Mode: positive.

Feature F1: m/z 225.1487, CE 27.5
Top (over 50%) at m/z 121.102 [C9H13+ loss of C4H8O3]; 149.096 [C10H13O+ loss of C3H8O2]; 189.128 [C13H17O+ loss of 2 H2O].
High (20 to 50%) at m/z 105.070 [C8H9+ loss of C5H12O3]; 109.102 [C8H13+ loss of C5H8O3]; 119.086 [C9H11+ loss of C4H10O3]; 137.096 [C9H13O+ loss of C4H8O2]; 147.117 [C11H15+ loss of C2H6O3]; 161.133 [C12H17+ loss of CH2O2 + H2O]; 207.138 [C13H19O2+ loss of H2O].
Likely formula C13H20O3 ([M+H]+, ion C13H21O3+).

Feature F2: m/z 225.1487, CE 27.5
Top (over 50%) at m/z 181.086 [C10H13O3+ loss of C3H8].
High (20 to 50%) at m/z 149.096 [C10H13O+ loss of C3H8O2]; 207.138 [C13H19O2+ loss of H2O].
Mid (5 to 20%) at m/z 71.050 [C4H7O+ loss of C9H14O2]; 99.045 [C5H7O2+ loss of C8H14O]; 107.086 [C8H11+ loss of C5H10O3]; 121.101 [C9H13+ loss of C4H8O3]; 123.081 [C8H11O+ loss of C5H10O2]; 148.052; 195.102 [C11H15O3+ loss of C2H6].
Ion formula C13H21O3+; adduct and structure open.

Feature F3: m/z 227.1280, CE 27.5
Top (over 50%) at m/z 163.112 [C11H15O+ loss of CH2O2 + H2O]; 227.128 [C12H19O4+ precursor].
High (20 to 50%) at m/z 79.055 [C6H7+ loss of C6H12O4]; 81.071 [C6H9+ loss of C6H10O4]; 93.071 [C7H9+ loss of C5H10O4]; 95.086 [C7H11+ loss of C5H8O4]; 107.086 [C8H11+ loss of C4H8O4]; 135.117 [C10H15+ loss of C2H4O4]; 145.101 [C11H13+ loss of CH6O4].
Mid (5 to 20%) at m/z 181.122 [C11H17O2+ loss of CH2O2].
Likely formula C12H18O4 ([M+H]+, ion C12H19O4+).

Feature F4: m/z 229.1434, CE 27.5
Top (over 50%) at m/z 67.055 [C5H7+ loss of C7H14O4]; 109.102 [C8H13+ loss of C4H8O4].
High (20 to 50%) at m/z 57.034 [C3H5O+ loss of C9H16O3]; 173.117 [C9H17O3+ loss of C3H4O]; 229.144 [C12H21O4+ precursor].
Mid (5 to 20%) at m/z 55.055 [C4H7+ loss of C8H14O4]; 81.071 [C6H9+ loss of C6H12O4]; 83.086 [C6H11+ loss of C6H10O4]; 119.086 [C9H11+ loss of C3H10O4]; 155.107 [C9H15O2+ loss of C3H6O2].
Likely formula C12H20O4 ([M+H]+, ion C12H21O4+).

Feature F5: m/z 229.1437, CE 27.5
Top (over 50%) at m/z 67.055 [C5H7+ loss of C7H14O4]; 109.102 [C8H13+ loss of C4H8O4].
High (20 to 50%) at m/z 173.118 [C9H17O3+ loss of C3H4O]; 229.144 [C12H21O4+ precursor].
Mid (5 to 20%) at m/z 55.055 [C4H7+ loss of C8H14O4]; 57.034 [C3H5O+ loss of C9H16O3]; 81.071 [C6H9+ loss of C6H12O4]; 83.086 [C6H11+ loss of C6H10O4]; 95.086 [C7H11+ loss of C5H10O4]; 119.086 [C9H11+ loss of C3H10O4].
Likely formula C12H20O4 ([M+H]+, ion C12H21O4+).

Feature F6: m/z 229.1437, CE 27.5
Top (over 50%) at m/z 193.123 [C12H17O2+ loss of 2 H2O].
High (20 to 50%) at m/z 81.071 [C6H9+ loss of C6H12O4]; 91.055 [C7H7+ loss of C5H14O4]; 105.070 [C8H9+ loss of C4H12O4]; 109.065 [C7H9O+ loss of C5H12O3]; 119.049 [C8H7O+ loss of C4H14O3]; 119.086 [C9H11+ loss of C3H10O4]; 137.096 [C9H13O+ loss of C3H8O3]; 175.112 [C12H15O+ loss of 3 H2O]; 211.133 [C12H19O3+ loss of H2O].
Likely formula C12H20O4 ([M+H]+, ion C12H21O4+).

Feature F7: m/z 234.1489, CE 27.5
Top (over 50%) at m/z 234.149 [C14H20NO2+ precursor].
High (20 to 50%) at m/z 176.071 [C10H10NO2+ loss of C4H10].
Mid (5 to 20%) at m/z 190.086 [C11H12NO2+ loss of C3H8]; 204.102 [C12H14NO2+ loss of C2H6].
Low (up to 5%) at m/z 111.044 [C6H7O2+ loss of C8H13N]; 155.070; 173.081; 191.095; 217.107.
Ion formula C14H20NO2+; adduct and structure open.

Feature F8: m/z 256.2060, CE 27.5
Top (over 50%) at m/z 256.206 [C18H26N+ precursor].
High (20 to 50%) at m/z 184.112 [C13H14N+ loss of C5H12].
Mid (5 to 20%) at m/z 172.112 [C12H14N+ loss of C6H12]; 186.128 [C13H16N+ loss of C5H10]; 198.128 [C14H16N+ loss of C4H10]; 200.143 [C14H18N+ loss of C4H8]; 212.143 [C15H18N+ loss of C3H8].
Low (up to 5%) at m/z 185.120; 226.159 [C16H20N+ loss of C2H6]; 240.175 [C17H22N+ loss of CH4].
Ion formula C18H26N+; adduct and structure open.

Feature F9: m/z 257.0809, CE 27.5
Top (over 50%) at m/z 257.081 [C15H13O4+ precursor].
High (20 to 50%) at m/z 211.076 [C14H11O2+ loss of CH2O2].
Mid (5 to 20%) at m/z 239.070 [C15H11O3+ loss of H2O]; 242.058 [C14H10O4+•].
Low (up to 5%) at m/z 81.071; 183.081 [C13H11O+ loss of C2H2O3]; 187.076 [C12H11O2+ loss of C3H2O2]; 201.091 [C13H13O2+ loss of C2O2]; 240.078 [C15H12O3+•]; 240.196.
Likely formula C15H12O4 ([M+H]+, ion C15H13O4+).

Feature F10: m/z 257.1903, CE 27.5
Top (over 50%) at m/z 257.190 [C18H25O+ precursor].
High (20 to 50%) at m/z 145.101 [C11H13+ loss of C7H12O].
Mid (5 to 20%) at m/z 95.086 [C7H11+ loss of C11H14O]; 121.102 [C9H13+ loss of C9H12O]; 131.086 [C10H11+ loss of C8H14O]; 157.102 [C12H13+ loss of C6H12O]; 159.117 [C12H15+ loss of C6H10O]; 173.133 [C13H17+ loss of C5H8O]; 199.148 [C15H19+ loss of C3H6O]; 215.180 [C16H23+ loss of C2H2O].
Ion formula C18H25O+; adduct and structure open. Likely class: Prenol lipids.

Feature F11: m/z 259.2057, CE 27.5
Top (over 50%) at m/z 119.086 [C9H11+ loss of C9H16O]; 175.148 [C13H19+ loss of C5H8O]; 259.206 [C18H27O+ precursor].
High (20 to 50%) at m/z 69.071 [C5H9+ loss of C13H18O]; 71.050 [C4H7O+ loss of C14H20]; 105.070 [C8H9+ loss of C10H18O]; 133.101 [C10H13+ loss of C8H14O]; 145.101 [C11H13+ loss of C7H14O]; 159.117 [C12H15+ loss of C6H12O]; 161.133 [C12H17+ loss of C6H10O].
Ion formula C18H27O+; adduct and structure open. Likely class: Prenol lipids.

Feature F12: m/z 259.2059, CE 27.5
Top (over 50%) at m/z 85.065 [C5H9O+ loss of C13H18]; 99.081 [C6H11O+ loss of C12H16]; 259.206 [C18H27O+ precursor].
High (20 to 50%) at m/z 105.070 [C8H9+ loss of C10H18O]; 119.086 [C9H11+ loss of C9H16O]; 121.101 [C9H13+ loss of C9H14O]; 133.101 [C10H13+ loss of C8H14O]; 147.117 [C11H15+ loss of C7H12O]; 159.117 [C12H15+ loss of C6H12O]; 201.164 [C15H21+ loss of C3H6O].
Ion formula C18H27O+; adduct and structure open.

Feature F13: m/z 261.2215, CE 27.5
Top (over 50%) at m/z 93.070 [C7H9+ loss of C11H20O]; 261.221 [C18H29O+ precursor].
High (20 to 50%) at m/z 67.055 [C5H7+ loss of C13H22O]; 79.055 [C6H7+ loss of C12H22O]; 81.071 [C6H9+ loss of C12H20O]; 95.086 [C7H11+ loss of C11H18O]; 107.086 [C8H11+ loss of C10H18O]; 121.102 [C9H13+ loss of C9H16O]; 135.117 [C10H15+ loss of C8H14O]; 243.211 [C18H27+ loss of H2O].
Ion formula C18H29O+; adduct and structure open.

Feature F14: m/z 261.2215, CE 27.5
Top (over 50%) at m/z 93.070 [C7H9+ loss of C11H20O]; 261.221 [C18H29O+ precursor].
High (20 to 50%) at m/z 67.055 [C5H7+ loss of C13H22O]; 79.055 [C6H7+ loss of C12H22O]; 81.071 [C6H9+ loss of C12H20O]; 95.086 [C7H11+ loss of C11H18O]; 107.086 [C8H11+ loss of C10H18O]; 121.102 [C9H13+ loss of C9H16O]; 135.117 [C10H15+ loss of C8H14O]; 243.211 [C18H27+ loss of H2O].
Ion formula C18H29O+; adduct and structure open.

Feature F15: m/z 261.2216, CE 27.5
Top (over 50%) at m/z 261.222 [C18H29O+ precursor].
High (20 to 50%) at m/z 67.055 [C5H7+ loss of C13H22O]; 79.055 [C6H7+ loss of C12H22O]; 81.071 [C6H9+ loss of C12H20O]; 93.071 [C7H9+ loss of C11H20O]; 95.086 [C7H11+ loss of C11H18O]; 107.086 [C8H11+ loss of C10H18O]; 121.102 [C9H13+ loss of C9H16O]; 135.117 [C10H15+ loss of C8H14O]; 243.211 [C18H27+ loss of H2O].
Ion formula C18H29O+; adduct and structure open.

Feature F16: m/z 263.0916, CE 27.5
Top (over 50%) at m/z 165.055 [C9H9O3+ loss of C5H6O2]; 263.092 [C14H15O5+ precursor].
High (20 to 50%) at m/z 147.044 [C9H7O2+ loss of C5H8O3]; 175.075 [C11H11O2+ loss of C3H4O3]; 193.050 [C10H9O4+ loss of C4H6O]; 217.086 [C13H13O3+ loss of CH2O2]; 221.045 [C11H9O5+ loss of C3H6]; 235.096 [C13H15O4+ loss of CO].
Mid (5 to 20%) at m/z 105.070 [C8H9+ loss of C6H6O5]; 139.039 [C7H7O3+ loss of C7H8O2].
Ion formula C14H15O5+; adduct and structure open.

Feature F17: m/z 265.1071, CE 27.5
Top (over 50%) at m/z 197.045 [C9H9O5+ loss of C5H8]; 265.107 [C14H17O5+ precursor].
High (20 to 50%) at m/z 179.034 [C9H7O4+ loss of C5H10O]; 181.050 [C9H9O4+ loss of C5H8O].
Mid (5 to 20%) at m/z 81.071 [C6H9+ loss of C8H8O5]; 151.039 [C8H7O3+ loss of C6H10O2]; 163.039 [C9H7O3+ loss of C5H10O2]; 169.050 [C8H9O4+ loss of C6H8O]; 205.050 [C11H9O4+ loss of C3H8O]; 223.060 [C11H11O5+ loss of C3H6].
Ion formula C14H17O5+; adduct and structure open.

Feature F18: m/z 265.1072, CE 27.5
Top (over 50%) at m/z 197.045 [C9H9O5+ loss of C5H8]; 265.107 [C14H17O5+ precursor].
High (20 to 50%) at m/z 179.034 [C9H7O4+ loss of C5H10O]; 181.050 [C9H9O4+ loss of C5H8O].
Mid (5 to 20%) at m/z 81.071 [C6H9+ loss of C8H8O5]; 151.039 [C8H7O3+ loss of C6H10O2]; 163.039 [C9H7O3+ loss of C5H10O2]; 169.050 [C8H9O4+ loss of C6H8O]; 205.050 [C11H9O4+ loss of C3H8O]; 223.060 [C11H11O5+ loss of C3H6].
Ion formula C14H17O5+; adduct and structure open.

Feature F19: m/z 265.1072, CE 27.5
Top (over 50%) at m/z 197.045 [C9H9O5+ loss of C5H8]; 265.107 [C14H17O5+ precursor].
High (20 to 50%) at m/z 179.034 [C9H7O4+ loss of C5H10O]; 181.050 [C9H9O4+ loss of C5H8O].
Mid (5 to 20%) at m/z 81.071 [C6H9+ loss of C8H8O5]; 151.039 [C8H7O3+ loss of C6H10O2]; 163.039 [C9H7O3+ loss of C5H10O2]; 169.050 [C8H9O4+ loss of C6H8O]; 205.050 [C11H9O4+ loss of C3H8O]; 223.060 [C11H11O5+ loss of C3H6].
Ion formula C14H17O5+; adduct and structure open.

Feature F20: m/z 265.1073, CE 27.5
Top (over 50%) at m/z 197.045 [C9H9O5+ loss of C5H8]; 265.107 [C14H17O5+ precursor].
High (20 to 50%) at m/z 179.034 [C9H7O4+ loss of C5H10O]; 181.050 [C9H9O4+ loss of C5H8O].
Mid (5 to 20%) at m/z 81.071 [C6H9+ loss of C8H8O5]; 151.039 [C8H7O3+ loss of C6H10O2]; 163.039 [C9H7O3+ loss of C5H10O2]; 169.050 [C8H9O4+ loss of C6H8O]; 205.050 [C11H9O4+ loss of C3H8O]; 223.061 [C11H11O5+ loss of C3H6].
Ion formula C14H17O5+; adduct and structure open.

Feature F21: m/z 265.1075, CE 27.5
Top (over 50%) at m/z 197.045 [C9H9O5+ loss of C5H8]; 265.107 [C14H17O5+ precursor].
High (20 to 50%) at m/z 179.034 [C9H7O4+ loss of C5H10O]; 181.050 [C9H9O4+ loss of C5H8O].
Mid (5 to 20%) at m/z 81.071 [C6H9+ loss of C8H8O5]; 151.039 [C8H7O3+ loss of C6H10O2]; 163.039 [C9H7O3+ loss of C5H10O2]; 169.050 [C8H9O4+ loss of C6H8O]; 205.050 [C11H9O4+ loss of C3H8O]; 223.060 [C11H11O5+ loss of C3H6].
Ion formula C14H17O5+; adduct and structure open.

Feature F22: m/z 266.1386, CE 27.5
Top (over 50%) at m/z 168.066 [C8H10NO3+ loss of C6H10O]; 266.139 [C14H20NO4+ precursor].
High (20 to 50%) at m/z 138.055 [C7H8NO2+ loss of C7H12O2]; 147.044 [C9H7O2+ loss of C5H13NO2]; 150.055 [C8H8NO2+ loss of C6H12O2]; 248.128 [C14H18NO3+ loss of H2O].
Mid (5 to 20%) at m/z 122.060 [C7H8NO+ loss of C7H12O3]; 123.068 [C7H9NO+•]; 151.063 [C8H9NO2+•]; 220.134 [C13H18NO2+ loss of CH2O2].
Ion formula C14H20NO4+; adduct and structure open. Likely class: Pyridines and derivatives.

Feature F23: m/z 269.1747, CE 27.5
Top (over 50%) at m/z 67.055 [C5H7+]; 81.071 [C6H9+ loss of C9H16O4]; 93.071 [C7H9+ loss of C8H16O4]; 149.133 [C11H17+ loss of C4H8O4]; 269.175 [C15H25O4+ precursor].
High (20 to 50%) at m/z 57.034 [C3H5O+]; 69.071 [C5H9+]; 79.055 [C6H7+ loss of C9H18O4]; 95.086 [C7H11+ loss of C8H14O4]; 107.086 [C8H11+ loss of C7H14O4].
Ion formula C15H25O4+; adduct and structure open.

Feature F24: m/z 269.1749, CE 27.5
Top (over 50%) at m/z 67.055 [C5H7+]; 81.071 [C6H9+ loss of C9H16O4]; 93.071 [C7H9+ loss of C8H16O4]; 149.133 [C11H17+ loss of C4H8O4]; 269.175 [C15H25O4+ precursor].
High (20 to 50%) at m/z 57.034 [C3H5O+]; 69.071 [C5H9+]; 79.055 [C6H7+ loss of C9H18O4]; 95.086 [C7H11+ loss of C8H14O4]; 107.086 [C8H11+ loss of C7H14O4].
Ion formula C15H25O4+; adduct and structure open.

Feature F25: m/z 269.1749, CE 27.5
Top (over 50%) at m/z 67.055 [C5H7+]; 81.071 [C6H9+ loss of C9H16O4]; 93.070 [C7H9+ loss of C8H16O4]; 149.133 [C11H17+ loss of C4H8O4]; 269.175 [C15H25O4+ precursor].
High (20 to 50%) at m/z 57.034 [C3H5O+]; 69.071 [C5H9+]; 79.055 [C6H7+ loss of C9H18O4]; 107.086 [C8H11+ loss of C7H14O4]; 159.117 [C12H15+ loss of C3H10O4].
Ion formula C15H25O4+; adduct and structure open.

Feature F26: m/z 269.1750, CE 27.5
Top (over 50%) at m/z 67.055 [C5H7+]; 81.071 [C6H9+ loss of C9H16O4]; 93.071 [C7H9+ loss of C8H16O4]; 149.133 [C11H17+ loss of C4H8O4]; 269.175 [C15H25O4+ precursor].
High (20 to 50%) at m/z 57.034 [C3H5O+]; 69.071 [C5H9+]; 79.055 [C6H7+ loss of C9H18O4]; 95.086 [C7H11+ loss of C8H14O4]; 107.086 [C8H11+ loss of C7H14O4].
Ion formula C15H25O4+; adduct and structure open.

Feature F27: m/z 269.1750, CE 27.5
Top (over 50%) at m/z 67.055 [C5H7+]; 81.071 [C6H9+ loss of C9H16O4]; 93.071 [C7H9+ loss of C8H16O4]; 269.175 [C15H25O4+ precursor].
High (20 to 50%) at m/z 57.034 [C3H5O+]; 69.071 [C5H9+]; 79.055 [C6H7+ loss of C9H18O4]; 107.086 [C8H11+ loss of C7H14O4]; 149.133 [C11H17+ loss of C4H8O4]; 159.117 [C12H15+ loss of C3H10O4].
Ion formula C15H25O4+; adduct and structure open.

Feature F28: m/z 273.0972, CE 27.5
Top (over 50%) at m/z 123.044 [C7H7O2+ loss of C5H10O5].
High (20 to 50%) at m/z 111.045 [C6H7O2+ loss of C6H10O5]; 201.076 [C9H13O5+ loss of C3H4O2].
Mid (5 to 20%) at m/z 73.029 [C3H5O2+]; 79.055 [C6H7+ loss of C6H10O7]; 81.071 [C6H9+ loss of C6H8O7]; 95.050 [C6H7O+ loss of C6H10O6]; 109.065 [C7H9O+ loss of C5H8O6]; 137.060 [C8H9O2+ loss of C4H8O5]; 183.066 [C9H11O4+ loss of C3H6O3].
Likely formula C12H16O7 ([M+H]+, ion C12H17O7+).

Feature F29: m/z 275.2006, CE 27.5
Top (over 50%) at m/z 191.143 [C13H19O+ loss of C5H8O]; 275.201 [C18H27O2+ precursor].
High (20 to 50%) at m/z 135.081 [C9H11O+ loss of C9H16O]; 171.117 [C13H15+ loss of C5H12O2].
Mid (5 to 20%) at m/z 105.070 [C8H9+ loss of C10H18O2]; 111.081 [C7H11O+ loss of C11H16O]; 123.081 [C8H11O+ loss of C10H16O]; 131.086 [C10H11+ loss of C8H16O2]; 181.123 [C11H17O2+ loss of C7H10]; 257.189 [C18H25O+ loss of H2O].
Ion formula C18H27O2+; adduct and structure open.
Possible structures for C18H26O2 [M+H]+ (probability): CC(=O)C=CC=C(C)C=CC12OC1(C)CCCC2(C)C, p=0.36; CC(=O)CCC=C(C)C=CC1=C(C)C(=O)CCC1(C)C, p=0.17; CC(=O)CCC=C(C)C=CC1C(C)=CC(=O)CC1(C)C, p=0.04; CC(=O)C=CC1(C)C(C)CCC2(C)C(C)=CC(=O)CC21, p=0.04; none of these, p=0.39

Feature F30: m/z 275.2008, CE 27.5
Top (over 50%) at m/z 275.201 [C18H27O2+ precursor].
High (20 to 50%) at m/z 81.071 [C6H9+ loss of C12H18O2]; 91.055 [C7H7+ loss of C11H20O2]; 105.070 [C8H9+ loss of C10H18O2]; 119.086 [C9H11+ loss of C9H16O2]; 133.101 [C10H13+ loss of C8H14O2].
Mid (5 to 20%) at m/z 67.055 [C5H7+]; 79.055 [C6H7+ loss of C12H20O2]; 93.071 [C7H9+ loss of C11H18O2]; 147.117 [C11H15+ loss of C7H12O2].
Ion formula C18H27O2+; adduct and structure open. Likely class: Fatty Acyls.

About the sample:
Organism listed for the study: Pleuropterus multiflorus
Acquired on: Q Exactive
Dataset: Reference metabolome of Pleuropterus multiflorus, several tissues, redundant spectra removed
